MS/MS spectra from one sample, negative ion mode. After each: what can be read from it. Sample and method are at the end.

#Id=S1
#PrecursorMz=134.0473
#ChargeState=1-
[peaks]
134.047=999 (C5H4N5- precursor)
107.037=94 (C4H3N4- (HCN lost))
92.026=18 (C4H2N3- (CH2N2 lost))
-> Composition C5H4N5-; not identified further. Confidence 1.00. RT = 2.3 min Energy setting: 40.

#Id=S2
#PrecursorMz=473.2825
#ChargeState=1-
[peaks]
473.283=999 (C28H42O4P- precursor)
267.116=102 (C14H20O3P-)
205.160=36 (C14H21O-)
457.252=16 (C27H38O4P- (CH4 lost))
458.258=7
-> Composition C28H42O4P-; not identified further. Confidence 0.98. RT = 2.6 min Energy setting: 40.

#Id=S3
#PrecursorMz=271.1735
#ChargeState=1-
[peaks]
84.976=999 (C3HOS-)
271.174=483 (C15H27O2S- precursor)
102.987=73 (C3H3O2S-)
101.979=44
56.980=27
58.996=27
-> Ion formula probably C15H27O2S-. Confidence 0.85. RT = 2.7 min Energy setting: 40.

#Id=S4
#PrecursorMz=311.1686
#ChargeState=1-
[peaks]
311.169=999 (C17H27O3S- precursor)
183.012=121 (C8H7O3S-)
184.020=35 (C8H8O3S-•)
198.036=7
197.028=5 (C9H9O3S-)
-> C17H27O3S-; most likely C17H28O3S as [M-H]-. No structure assigned. Confidence 0.99. RT = 2.8 min Energy setting: 40.
Ranked candidates for C17H28O3S [M-H]-: 0.13 4-undecan-3-ylbenzenesulfonic acid, CCCCCCCCC(CC)c1ccc(S(=O)(=O)O)cc1; 0.11 4-undecan-6-ylbenzenesulfonic acid, CCCCCC(CCCCC)c1ccc(S(=O)(=O)O)cc1; 0.07 C11-LAS, CCCCCCC(CCCC)c1ccc(S(=O)(=O)O)cc1; 0.07 4-undecan-2-ylbenzenesulfonic acid, CCCCCCCCCC(C)c1ccc(S(=O)(=O)O)cc1; 0.62 other

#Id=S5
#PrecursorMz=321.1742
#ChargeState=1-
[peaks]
80.965=999 (HO3S-)
71.014=48 (C3H3O2-)
-> C15H29O5S-; most likely C15H30O5S as [M-H]-. No structure assigned. Class: Fatty Acyls. Confidence 1.00. RT = 2.8 min Energy setting: 40.
Ranked candidates for C15H30O5S [M-H]-: 0.48 3-dodecoxy-3-oxopropane-1-sulfonic acid, CCCCCCCCCCCCOC(=O)CCS(=O)(=O)O; 0.52 other

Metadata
Species: Mus musculus
Instrument: Thermo Q Exactive Orbitrap
Study design: Mouse embryonic stem cell derived eye organoids were analysed by LC-MS/MS without isotopic labeling to document the natural abundance of isotopic carbons in metabolites. Three biologically independent samples were collected with no treatment.
Material: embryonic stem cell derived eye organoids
Strain: Rx-GFP knock-in EB5 embryonic stem cell line
Extract: 80% methanol
Treatment: none (no isotopic labeling)
Genotype: wild type
Title: Natural abundance of isotopic metabolite detection in mouse eye orgnaoids.
